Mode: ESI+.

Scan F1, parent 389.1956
93.0703;180 = C7H9+
107.0860;174 = C8H11+
133.1013;146 = C10H13+
145.1014;146 = C11H13+
157.1013;150 = C12H13+
159.1173;161 = C12H15+
171.1170;172 = C13H15+
173.0963;151 = C12H13O+
311.1639;176
325.1800;208 = C21H25O3+
343.1906;196 = C21H27O4+
353.1754;163 = C22H25O4+
371.1857;447 = C22H27O5+
389.1962;1000 = C22H29O6+ precursor
The ion is C22H29O6+. Retention 8.1 min.

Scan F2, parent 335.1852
107.0860;388 = C8H11+
119.0858;335 = C9H11+
133.1011;353 = C10H13+
151.0755;512 = C9H11O2+
171.1168;368 = C13H15+
173.0963;344 = C12H13O+
229.1229;407 = C15H17O2+
257.1169;332
257.1541;409 = C17H21O2+
271.1697;589 = C18H23O2+
289.1804;463 = C18H25O3+
299.1646;472 = C19H23O3+
317.1754;968 = C19H25O4+
335.1855;1000 = C19H27O5+ precursor
The ion is C19H27O5+. Retention 8.2 min.

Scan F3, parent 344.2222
95.0862;84 = C7H11+
98.0605;165 = C5H8NO+
109.1016;82 = C8H13+
123.0807;69 = C8H11O+
157.1013;146 = C12H13+
159.1170;71 = C12H15+
185.0963;896 = C13H13O+
202.1229;172 = C13H16NO+
236.2010;205 = C15H26NO+
272.1778;232 = C18H24O2+•
273.1639;145 = C21H21+
291.1757;86 = C21H23O+
308.1544;351
344.2225;1000 = C21H30NO3+ precursor
The ion is C21H30NO3+. Retention 8.2 min.

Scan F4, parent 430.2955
81.0707;198 = C6H9+
93.0704;252 = C7H9+
95.0497;235 = C6H7O+
96.0813;778 = C6H10N+
105.0703;198 = C8H9+
107.0860;239 = C8H11+
109.0654;339 = C7H9O+
109.1015;178 = C8H13+
112.0761;674 = C6H10NO+
119.0859;216 = C9H11+
121.1015;241 = C9H13+
133.1015;192 = C10H13+
238.1159;278
430.2966;1000 = C26H40NO4+ precursor
The ion is C26H40NO4+. Retention 8.2 min.

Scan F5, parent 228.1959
81.0705;427 = C6H9+
83.0862;344 = C6H11+
93.0704;131 = C7H9+
95.0861;1000 = C7H11+
97.1017;275 = C7H13+
109.1016;578 = C8H13+
111.0809;96 = C7H11O+
119.0858;203 = C9H11+
133.1015;211 = C10H13+
147.1169;144 = C11H15+
151.1484;103 = C11H19+
175.1483;681 = C13H19+
193.1589;251 = C13H21O+
228.1962;113 = C13H26NO2+ precursor
The ion is C13H26NO2+. Likely class: Fatty Acyls. Retention 8.2 min.

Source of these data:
Source given for the study: environmental samples
Instrument: Q Exactive
Preparation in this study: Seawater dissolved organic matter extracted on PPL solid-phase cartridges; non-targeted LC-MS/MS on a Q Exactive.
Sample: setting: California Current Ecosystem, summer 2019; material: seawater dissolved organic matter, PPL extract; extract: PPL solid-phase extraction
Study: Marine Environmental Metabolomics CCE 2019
